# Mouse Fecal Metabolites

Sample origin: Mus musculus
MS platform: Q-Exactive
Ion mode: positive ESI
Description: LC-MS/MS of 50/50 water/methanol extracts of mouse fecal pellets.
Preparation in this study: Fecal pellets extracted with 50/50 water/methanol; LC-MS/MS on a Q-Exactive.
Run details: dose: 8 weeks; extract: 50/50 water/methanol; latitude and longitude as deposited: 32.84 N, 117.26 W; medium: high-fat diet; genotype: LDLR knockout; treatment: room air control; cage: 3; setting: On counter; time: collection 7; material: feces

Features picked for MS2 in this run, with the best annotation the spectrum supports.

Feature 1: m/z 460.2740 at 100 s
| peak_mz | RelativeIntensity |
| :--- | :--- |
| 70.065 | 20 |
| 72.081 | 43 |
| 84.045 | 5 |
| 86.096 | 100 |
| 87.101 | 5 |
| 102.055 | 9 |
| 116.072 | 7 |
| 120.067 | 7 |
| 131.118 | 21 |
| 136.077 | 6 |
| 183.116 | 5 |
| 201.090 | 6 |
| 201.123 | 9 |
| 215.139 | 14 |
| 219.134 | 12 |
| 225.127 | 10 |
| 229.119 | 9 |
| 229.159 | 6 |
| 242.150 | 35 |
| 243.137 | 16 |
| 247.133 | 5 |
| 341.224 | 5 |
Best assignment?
C20H38N5O7+; most likely C20H37N5O7 as [M+H]+. No structure assigned. Estimated probability 0.98.
Peak formulas, by exact mass: 247.133 = C15H19O3+; 243.137 = C16H19O2+; 242.150 = C11H20N3O3+; 229.159 = C16H21O+; 229.119 = C10H17N2O4+; 225.127 = C16H17O+; 219.134 = C9H19N2O4+; 215.139 = C10H19N2O3+; 201.123 = C9H17N2O3+; 201.090 = C13H13O2+; 183.116 = C14H15+; 131.118 = C6H15N2O+; 116.072 = C5H10NO2+; 102.055 = C4H8NO2+; 86.096 = C5H12N+; 84.045 = C4H6NO+; 72.081 = C4H10N+; 70.065 = C4H8N+

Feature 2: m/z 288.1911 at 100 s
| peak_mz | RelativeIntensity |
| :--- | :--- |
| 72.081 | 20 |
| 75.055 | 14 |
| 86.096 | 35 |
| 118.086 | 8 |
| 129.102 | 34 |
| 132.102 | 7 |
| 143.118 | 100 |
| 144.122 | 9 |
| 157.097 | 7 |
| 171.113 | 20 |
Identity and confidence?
C13H26N3O4+; most likely C13H25N3O4 as [M+H]+. No structure assigned. Estimated probability 0.99.
Peak formulas, by exact mass: 171.113 = C8H15N2O2+; 157.097 = C7H13N2O2+; 143.118 = C7H15N2O+; 132.102 = C6H14NO2+; 129.102 = C6H13N2O+; 118.086 = C5H12NO2+; 86.096 = C5H12N+; 75.055 = C2H7N2O+; 72.081 = C4H10N+
Candidates for C13H25N3O4 [M+H]+, with the chance of each: Gly-Ile-Val, CCC(C)C(NC(=O)CN)C(=O)NC(C(=O)O)C(C)C (23%); Gly-Leu-Val, CC(C)CC(NC(=O)CN)C(=O)NC(C(=O)O)C(C)C (7%); not listed (70%)

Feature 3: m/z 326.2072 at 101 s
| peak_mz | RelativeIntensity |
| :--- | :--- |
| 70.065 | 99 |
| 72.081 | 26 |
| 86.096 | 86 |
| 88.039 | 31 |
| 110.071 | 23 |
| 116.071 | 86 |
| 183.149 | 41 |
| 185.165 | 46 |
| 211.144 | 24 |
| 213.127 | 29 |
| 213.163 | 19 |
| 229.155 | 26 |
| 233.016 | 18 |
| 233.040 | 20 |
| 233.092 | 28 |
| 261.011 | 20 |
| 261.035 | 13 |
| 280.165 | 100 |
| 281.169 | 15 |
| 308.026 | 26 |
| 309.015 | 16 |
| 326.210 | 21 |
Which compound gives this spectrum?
C16H28N3O4+; most likely C16H27N3O4 as [M+H]+. No structure assigned. Estimated probability 0.99.
Peak formulas, by exact mass: 326.210 = precursor; 280.165 = C14H22N3O3+; 229.155 = C11H21N2O3+; 213.127 = C15H17O+; 211.144 = C11H19N2O2+; 185.165 = C10H21N2O+; 183.149 = C10H19N2O+; 116.071 = C5H10NO2+; 110.071 = C5H8N3+; 88.039 = C3H6NO2+; 86.096 = C5H12N+; 72.081 = C4H10N+; 70.065 = C4H8N+
Candidates for C16H27N3O4 [M+H]+, with the chance of each: Ile-Pro-Pro, CCC(C)C(N)C(=O)N1CCCC1C(=O)N1CCCC1C(=O)O (10%); Leu-Pro-Pro, CC(C)CC(N)C(=O)N1CCCC1C(=O)N1CCCC1C(=O)O (5%); Pro-Ile-Pro, CCC(C)C(NC(=O)C1CCCN1)C(=O)N1CCCC1C(=O)O (4%); not listed (81%)

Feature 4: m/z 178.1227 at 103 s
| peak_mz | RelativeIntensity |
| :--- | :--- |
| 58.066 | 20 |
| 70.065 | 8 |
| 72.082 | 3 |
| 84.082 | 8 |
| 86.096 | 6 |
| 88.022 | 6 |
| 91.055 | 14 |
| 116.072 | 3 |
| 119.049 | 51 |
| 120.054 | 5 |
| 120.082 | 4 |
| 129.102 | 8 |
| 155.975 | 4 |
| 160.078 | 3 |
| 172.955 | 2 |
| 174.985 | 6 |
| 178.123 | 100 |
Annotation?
The ion is C11H16NO+. Estimated probability 1.00.
Peak formulas, by exact mass: 178.123 = precursor; 120.082 = C8H10N+; 119.049 = C8H7O+; 91.055 = C7H7+; 86.096 = C5H12N+; 84.082 = C5H10N+; 72.082 = C4H10N+; 70.065 = C4H8N+; 58.066 = C3H8N+
Candidates for C11H16NO [M]+, with the chance of each: (3-formylphenyl)methyl-trimethylazanium, C[N+](C)(C)Cc1cccc(C=O)c1 (27%); (2-formylphenyl)methyl-trimethylazanium, C[N+](C)(C)Cc1ccccc1C=O (27%); trimethyl(phenacyl)azanium, C[N+](C)(C)CC(=O)c1ccccc1 (16%); (4-formylphenyl)methyl-trimethylazanium, C[N+](C)(C)Cc1ccc(C=O)cc1 (4%); not listed (26%)

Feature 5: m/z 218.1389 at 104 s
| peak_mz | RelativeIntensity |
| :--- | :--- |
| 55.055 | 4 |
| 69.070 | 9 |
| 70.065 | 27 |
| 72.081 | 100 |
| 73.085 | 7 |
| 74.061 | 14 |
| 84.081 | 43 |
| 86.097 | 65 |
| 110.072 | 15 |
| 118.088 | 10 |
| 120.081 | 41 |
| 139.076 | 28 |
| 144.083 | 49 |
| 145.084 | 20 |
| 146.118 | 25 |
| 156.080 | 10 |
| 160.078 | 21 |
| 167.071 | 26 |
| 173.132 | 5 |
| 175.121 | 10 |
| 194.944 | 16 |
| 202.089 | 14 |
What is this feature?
The ion is C10H20NO4+. Estimated probability 1.00.
Peak formulas, by exact mass: 146.118 = C7H16NO2+; 139.076 = C8H11O2+; 120.081 = C8H10N+; 118.088 = C5H12NO2+; 86.097 = C5H12N+; 84.081 = C5H10N+; 74.061 = C3H8NO+; 72.081 = C4H10N+; 70.065 = C4H8N+; 69.070 = C5H9+; 55.055 = C4H7+
